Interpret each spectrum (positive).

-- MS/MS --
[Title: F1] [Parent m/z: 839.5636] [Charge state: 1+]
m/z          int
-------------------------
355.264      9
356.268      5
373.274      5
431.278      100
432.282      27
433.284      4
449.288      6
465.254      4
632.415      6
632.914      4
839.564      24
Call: Composition C48H80NaO10+; not identified further. Estimated probability 1.00. Elutes at 4.6 min.

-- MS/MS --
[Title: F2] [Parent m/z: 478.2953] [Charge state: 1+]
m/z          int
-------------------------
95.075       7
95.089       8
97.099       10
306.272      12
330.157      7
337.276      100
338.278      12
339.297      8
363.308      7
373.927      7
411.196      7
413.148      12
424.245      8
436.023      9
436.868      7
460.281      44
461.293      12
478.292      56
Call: Level 3: LPE 18:2 | C23H44NO7P | [M+H]+. The chain is known only by its carbons and double bonds. Elutes at 5.7 min.
Fragment ions: m/z 337.276 C21H37O3+ | m/z 424.245 C19H39NO7P+ loss of C4H6 | m/z 460.281 C23H43NO6P+ loss of H2O | m/z 478.292 C23H45NO7P+ precursor

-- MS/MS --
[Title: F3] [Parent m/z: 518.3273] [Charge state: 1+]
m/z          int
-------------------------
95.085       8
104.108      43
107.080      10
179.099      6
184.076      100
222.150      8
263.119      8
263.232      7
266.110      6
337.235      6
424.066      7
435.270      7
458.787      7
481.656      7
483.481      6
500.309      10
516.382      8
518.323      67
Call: Lipid: LPC 18:3 (C26H48NO7P, [M+H]+). Elutes at 5.5 min.
Fragment ions: m/z 95.085 C7H11+ | m/z 104.108 C5H14NO+ | m/z 184.076 C12H10NO+ | m/z 222.150 C13H20NO2+ | m/z 337.235 C20H33O4+ | m/z 500.309 C26H47NO6P+ loss of H2O | m/z 518.323 C26H49NO7P+ precursor

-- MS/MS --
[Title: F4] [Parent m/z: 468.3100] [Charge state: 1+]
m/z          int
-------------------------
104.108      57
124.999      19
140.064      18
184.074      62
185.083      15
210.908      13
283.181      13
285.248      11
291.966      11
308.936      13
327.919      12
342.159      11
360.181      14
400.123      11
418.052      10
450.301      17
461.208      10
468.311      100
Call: Lipid: LPC 14:0 (C22H46NO7P, [M+H]+). The spectrum gives chain length, not branching or attachment site. Elutes at 5.5 min.
Fragment ions: m/z 104.108 C5H14NO+ | m/z 124.999 C2H6O4P+ | m/z 185.083 C9H13O4+ | m/z 450.301 C22H45NO6P+ loss of H2O | m/z 468.311 C22H47NO7P+ precursor

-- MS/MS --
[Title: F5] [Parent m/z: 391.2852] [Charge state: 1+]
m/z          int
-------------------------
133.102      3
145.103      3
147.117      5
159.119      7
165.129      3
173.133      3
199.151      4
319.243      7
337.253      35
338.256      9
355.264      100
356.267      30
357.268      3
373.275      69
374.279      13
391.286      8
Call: Composition C24H39O4+; not identified further. May be an in-source fragment. Estimated probability 1.00. Elutes at 4.9 min.
Fragment ions: m/z 147.117 C11H15+ | m/z 159.119 C12H15+ | m/z 319.243 C24H31+ loss of H8O4 | m/z 337.253 C24H33O+ loss of 3 H2O | m/z 355.264 C24H35O2+ loss of 2 H2O | m/z 373.275 C24H37O3+ loss of H2O | m/z 391.286 C24H39O4+ precursor

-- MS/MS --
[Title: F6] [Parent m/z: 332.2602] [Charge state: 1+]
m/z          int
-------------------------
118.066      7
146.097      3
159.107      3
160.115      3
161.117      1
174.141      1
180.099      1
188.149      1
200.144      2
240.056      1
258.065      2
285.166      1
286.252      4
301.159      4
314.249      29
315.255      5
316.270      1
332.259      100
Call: Composition C21H34NO2+; not identified further. Estimated probability 0.95. Elutes at 4.7 min.
Fragment ions: m/z 118.066 C8H8N+ | m/z 146.097 C10H12N+ | m/z 200.144 C14H18N+ | m/z 286.252 C20H32N+ loss of CH2O2 | m/z 314.249 C21H32NO+ loss of H2O | m/z 332.259 C21H34NO2+ precursor

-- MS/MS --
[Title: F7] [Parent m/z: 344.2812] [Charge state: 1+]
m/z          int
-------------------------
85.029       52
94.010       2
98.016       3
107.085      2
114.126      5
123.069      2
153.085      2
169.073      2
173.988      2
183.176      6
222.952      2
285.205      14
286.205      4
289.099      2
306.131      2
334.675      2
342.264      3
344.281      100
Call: Composition C19H38NO4+; not identified further. Likely class: Fatty Acyls. Estimated probability 0.98. Elutes at 4.9 min.
Fragment ions: m/z 85.029 C4H5O2+ | m/z 183.176 C12H23O+ | m/z 285.205 C16H29O4+ loss of C3H9N | m/z 344.281 C19H38NO4+ precursor

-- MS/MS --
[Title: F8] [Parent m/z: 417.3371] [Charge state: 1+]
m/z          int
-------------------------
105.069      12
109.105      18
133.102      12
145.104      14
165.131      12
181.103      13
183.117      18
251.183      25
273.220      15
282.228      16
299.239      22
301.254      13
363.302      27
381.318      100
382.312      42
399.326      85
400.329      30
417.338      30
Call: Composition C27H45O3+; not identified further. Likely class: Steroids and steroid derivatives. Estimated probability 1.00. Elutes at 4.9 min.
Fragment ions: m/z 105.069 C8H9+ | m/z 133.102 C10H13+ | m/z 181.103 C14H13+ | m/z 183.117 C14H15+ | m/z 273.220 C19H29O+ | m/z 299.239 C21H31O+ | m/z 301.254 C21H33O+ | m/z 363.302 C27H39+ loss of 3 H2O | m/z 381.318 C27H41O+ loss of 2 H2O | m/z 399.326 C27H43O2+ loss of H2O | m/z 417.338 C27H45O3+ precursor
Structure candidates, most likely first: Calcitriol, C=C1C(=CC=C2CCCC3(C)C2CCC3C(C)CCCC(C)(C)O)CC(O)CC1O as [M+H]+, p=25% | epoxy-7alpha-hydroxycholesterol, CC(CCC1OC1(C)C)C1CCC2C3C(O)C=C4CC(O)CCC4(C)C3CCC12C as [M+H]+, p=9% | Secalciferol, C=C1CCC(O)CC1=CC=C1CCCC2(C)C1CCC2C(C)CCC(O)C(C)(C)O as [M+H]+, p=8% | 5beta-Bufol, CC(CCCC(C)(O)CO)C1CCC2C3C(O)CC4CC(O)CCC4(C)C3CC(O)C12C as [M+H-2H2O]+, p=5% | not listed, p=53%

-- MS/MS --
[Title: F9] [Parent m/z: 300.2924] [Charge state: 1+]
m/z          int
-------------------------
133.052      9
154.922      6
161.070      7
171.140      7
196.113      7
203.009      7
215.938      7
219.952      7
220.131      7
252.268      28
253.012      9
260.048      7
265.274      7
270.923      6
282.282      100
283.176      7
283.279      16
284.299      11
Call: Composition C18H38NO2+; not identified further. Estimated probability 0.95. Elutes at 5.4 min.
Fragment ions: m/z 252.268 C17H34N+ loss of CH4O2 | m/z 282.282 C18H36NO+ loss of H2O

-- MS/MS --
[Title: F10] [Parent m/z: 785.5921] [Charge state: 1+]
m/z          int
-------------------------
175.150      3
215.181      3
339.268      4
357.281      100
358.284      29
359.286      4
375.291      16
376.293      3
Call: Composition C48H81O8+; not identified further. Likely class: Steroids and steroid derivatives. Estimated probability 1.00. Elutes at 5.2 min.
Fragment ions: m/z 357.281 C24H37O2+ | m/z 375.291 C24H39O3+
Structure candidates for C24H40O4 [2M+H]+, most likely first: ChenoDeoxyCholic acid, CC(CCC(=O)O)C1CCC2C3C(O)CC4CC(O)CCC4(C)C3CCC12C, p=30% | Hyodeoxycholic acid, CC(CCC(=O)O)C1CCC2C3CC(O)C4CC(O)CCC4(C)C3CCC12C, p=6% | not listed, p=64%

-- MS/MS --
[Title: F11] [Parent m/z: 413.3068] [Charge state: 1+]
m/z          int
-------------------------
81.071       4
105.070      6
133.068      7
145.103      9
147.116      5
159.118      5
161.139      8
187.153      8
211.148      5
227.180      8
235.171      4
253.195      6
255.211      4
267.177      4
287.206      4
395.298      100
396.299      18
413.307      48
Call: Ion formula probably C27H41O3+. Estimated probability 0.86. Elutes at 5.4 min.
Fragment ions: m/z 81.071 C6H9+ | m/z 105.070 C8H9+ | m/z 147.116 C11H15+ | m/z 159.118 C12H15+ | m/z 211.148 C16H19+ | m/z 227.180 C17H23+ | m/z 235.171 C15H23O2+ | m/z 253.195 C19H25+ | m/z 267.177 C19H23O+ | m/z 395.298 C27H39O2+ loss of H2O | m/z 413.307 C27H41O3+ precursor
Structure candidates for C27H40O3 [M+H]+, most likely first: CC(CO)CC1=C2CC3C4CC=C5CC(O)CCC5(C)C4CCC3(C)C2C(C)C1=O, p=8% | CC1=C(C=CC(C)C)OC2CC3C4CCC5CC(O)CCC5(C)C4CC(=O)C3(C)C12, p=3% | not listed, p=89%

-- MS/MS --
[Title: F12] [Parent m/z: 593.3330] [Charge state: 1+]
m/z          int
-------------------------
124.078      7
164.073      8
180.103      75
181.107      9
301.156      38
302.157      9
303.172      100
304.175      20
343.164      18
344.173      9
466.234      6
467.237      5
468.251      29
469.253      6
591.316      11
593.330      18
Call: Likely formula C33H44N4O6 ([M+H]+, ion C33H45N4O6+). Likely class: Tetrapyrroles and derivatives. Estimated probability 0.99. Elutes at 4.7 min.
Fragment ions: m/z 180.103 C10H14NO2+ | m/z 467.237 C30H31N2O3+ | m/z 593.330 C33H45N4O6+ precursor
Structure candidates for C33H44N4O6 [M+H]+, most likely first: Urobilinogen, CCC1=C(C)C(Cc2[nH]c(Cc3[nH]c(CC4NC(=O)C(C)=C4CC)c(C)c3CCC(=O)O)c(CCC(=O)O)c2C)NC1=O, p=47% | CCC1=C(C)C(Cc2[nH]c(Cc3[nH]c(CC4NC(=O)C(CC)=C4C)c(C)c3CCC(=O)O)c(CCC(=O)O)c2C)NC1=O, p=14% | not listed, p=39%

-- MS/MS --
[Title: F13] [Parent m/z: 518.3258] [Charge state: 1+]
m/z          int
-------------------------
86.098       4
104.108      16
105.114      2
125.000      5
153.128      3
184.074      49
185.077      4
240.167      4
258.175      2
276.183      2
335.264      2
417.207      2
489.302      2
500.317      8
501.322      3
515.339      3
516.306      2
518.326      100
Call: LPC 18:3, C26H48NO7P, [M+H]+; lysophosphatidylcholine by its class-specific fragments. Double-bond position and branching are not determined. Elutes at 5.5 min.
Fragment ions: m/z 86.098 C5H12N+ | m/z 104.108 C5H14NO+ | m/z 125.000 C2H6O4P+ | m/z 153.128 C10H17O+ | m/z 489.302 C25H46O7P+ loss of CH3N | m/z 500.317 C26H47NO6P+ loss of H2O | m/z 518.326 C26H49NO7P+ precursor

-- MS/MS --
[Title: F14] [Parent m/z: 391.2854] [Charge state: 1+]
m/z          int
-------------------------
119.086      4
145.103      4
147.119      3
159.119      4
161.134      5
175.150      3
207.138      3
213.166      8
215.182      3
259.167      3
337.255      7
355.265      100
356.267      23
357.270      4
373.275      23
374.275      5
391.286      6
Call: Composition C24H39O4+; not identified further. Likely class: Steroids and steroid derivatives. Estimated probability 1.00. Elutes at 4.6 min.
Fragment ions: m/z 145.103 C11H13+ | m/z 161.134 C12H17+ | m/z 213.166 C16H21+ | m/z 337.255 C24H33O+ loss of 3 H2O | m/z 355.265 C24H35O2+ loss of 2 H2O | m/z 373.275 C24H37O3+ loss of H2O | m/z 391.286 C24H39O4+ precursor

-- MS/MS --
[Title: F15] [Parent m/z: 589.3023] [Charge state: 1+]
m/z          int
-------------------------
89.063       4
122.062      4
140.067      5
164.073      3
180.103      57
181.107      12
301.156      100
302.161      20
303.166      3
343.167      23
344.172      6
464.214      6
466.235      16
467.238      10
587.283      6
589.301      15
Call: Likely formula C33H40N4O6 ([M+H]+, ion C33H41N4O6+). Estimated probability 0.94. Elutes at 4.6 min.
Fragment ions: m/z 122.062 C7H8NO+ | m/z 180.103 C10H14NO2+ | m/z 464.214 C26H30N3O5+ | m/z 589.301 C33H41N4O6+ precursor
Structure candidates for C33H40N4O6 [M+H]+, most likely first: C=CC1=C(C)C(Cc2[nH]c(Cc3[nH]c(CC4NC(=O)C(C)=C4C=C)c(C)c3CCC(=O)O)c(CCC(=O)O)c2C)NC1=O, p=40% | C=CC1=C(C)C(Cc2[nH]c(Cc3[nH]c(CC4NC(=O)C(C=C)=C4C)c(C)c3CCC(=O)O)c(CCC(=O)O)c2C)NC1=O (in silico), p=3% | not listed, p=57%

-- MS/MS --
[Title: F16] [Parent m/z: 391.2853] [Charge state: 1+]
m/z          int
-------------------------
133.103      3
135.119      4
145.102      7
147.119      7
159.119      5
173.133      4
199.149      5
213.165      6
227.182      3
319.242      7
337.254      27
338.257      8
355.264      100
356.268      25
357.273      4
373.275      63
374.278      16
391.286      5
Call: Composition C24H39O4+; not identified further. Likely class: Steroids and steroid derivatives. May be an in-source fragment. Estimated probability 1.00. Elutes at 4.9 min.
Fragment ions: m/z 145.102 C11H13+ | m/z 159.119 C12H15+ | m/z 199.149 C15H19+ | m/z 213.165 C16H21+ | m/z 319.242 C24H31+ loss of H8O4 | m/z 337.254 C24H33O+ loss of 3 H2O | m/z 355.264 C24H35O2+ loss of 2 H2O | m/z 373.275 C24H37O3+ loss of H2O | m/z 391.286 C24H39O4+ precursor

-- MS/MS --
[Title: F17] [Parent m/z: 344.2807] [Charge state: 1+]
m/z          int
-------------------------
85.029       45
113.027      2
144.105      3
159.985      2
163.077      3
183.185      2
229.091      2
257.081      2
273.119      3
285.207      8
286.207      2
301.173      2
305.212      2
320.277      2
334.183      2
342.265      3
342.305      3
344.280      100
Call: Composition C19H38NO4+; not identified further. Likely class: Fatty Acyls. Estimated probability 0.98. Elutes at 4.9 min.
Fragment ions: m/z 85.029 C4H5O2+ | m/z 163.077 C10H11O2+ | m/z 285.207 C16H29O4+ loss of C3H9N | m/z 344.280 C19H38NO4+ precursor

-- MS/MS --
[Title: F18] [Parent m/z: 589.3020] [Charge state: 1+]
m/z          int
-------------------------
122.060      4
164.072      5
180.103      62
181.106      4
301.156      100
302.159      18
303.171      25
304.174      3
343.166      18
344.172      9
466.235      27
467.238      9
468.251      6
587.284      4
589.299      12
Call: Likely formula C33H40N4O6 ([M+H]+, ion C33H41N4O6+). Likely class: Tetrapyrroles and derivatives. Estimated probability 0.98. Elutes at 4.6 min.
Fragment ions: m/z 164.072 C9H10NO2+ | m/z 180.103 C10H14NO2+ | m/z 589.299 C33H41N4O6+ precursor
Structure candidates for C33H40N4O6 [M+H]+, most likely first: C=CC1=C(C)C(Cc2[nH]c(Cc3[nH]c(CC4NC(=O)C(C)=C4C=C)c(C)c3CCC(=O)O)c(CCC(=O)O)c2C)NC1=O, p=40% | C=CC1=C(C)C(Cc2[nH]c(Cc3[nH]c(CC4NC(=O)C(C=C)=C4C)c(C)c3CCC(=O)O)c(CCC(=O)O)c2C)NC1=O (in silico), p=3% | not listed, p=57%

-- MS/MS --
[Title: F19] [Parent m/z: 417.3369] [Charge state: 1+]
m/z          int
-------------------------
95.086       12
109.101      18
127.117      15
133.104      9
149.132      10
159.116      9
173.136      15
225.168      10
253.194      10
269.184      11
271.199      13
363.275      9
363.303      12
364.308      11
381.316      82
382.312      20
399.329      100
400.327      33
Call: Composition C27H45O3+; not identified further. Estimated probability 1.00. Elutes at 5.0 min.
Fragment ions: m/z 95.086 C7H11+ | m/z 109.101 C8H13+ | m/z 149.132 C11H17+ | m/z 159.116 C12H15+ | m/z 363.303 C27H39+ loss of 3 H2O | m/z 381.316 C27H41O+ loss of 2 H2O | m/z 399.329 C27H43O2+ loss of H2O
Structure candidates for C27H44O3 [M+H]+, most likely first: Calcitriol, C=C1C(=CC=C2CCCC3(C)C2CCC3C(C)CCCC(C)(C)O)CC(O)CC1O, p=25% | epoxy-7alpha-hydroxycholesterol, CC(CCC1OC1(C)C)C1CCC2C3C(O)C=C4CC(O)CCC4(C)C3CCC12C, p=18% | Secalciferol, C=C1CCC(O)CC1=CC=C1CCCC2(C)C1CCC2C(C)CCC(O)C(C)(C)O, p=17% | 20S,23-dihydroxycholecalciferol, C=C1CCC(O)CC1=CC=C1CCCC2(C)C1CCC2C(C)(O)CC(O)CC(C)C, p=13% | Tacalcitol, C=C1C(=CC=C2CCCC3(C)C2CCC3C(C)CCC(O)C(C)C)CC(O)CC1O, p=7% | not listed, p=20%

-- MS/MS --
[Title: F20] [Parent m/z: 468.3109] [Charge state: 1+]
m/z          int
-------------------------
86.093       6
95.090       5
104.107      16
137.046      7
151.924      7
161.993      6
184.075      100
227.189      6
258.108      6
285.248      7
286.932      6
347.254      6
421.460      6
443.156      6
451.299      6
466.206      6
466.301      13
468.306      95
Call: Level 3: LPC 14:0 | C22H46NO7P | [M+H]+. Elutes at 5.4 min.
Fragment ions: m/z 104.107 C5H14NO+ | m/z 258.108 C8H21NO6P+

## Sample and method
Organism: Homo sapiens
MS platform: impact
Study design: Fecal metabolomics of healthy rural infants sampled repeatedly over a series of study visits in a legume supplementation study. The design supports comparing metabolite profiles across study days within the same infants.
Sample metadata: time: day 6; material: feces; method: C18 reverse phase, ESI positive, Maxis Impact HD; clinical group: healthy; extract: ethanol-water (9:1)
Dataset: Malawi Legume Study
Accession: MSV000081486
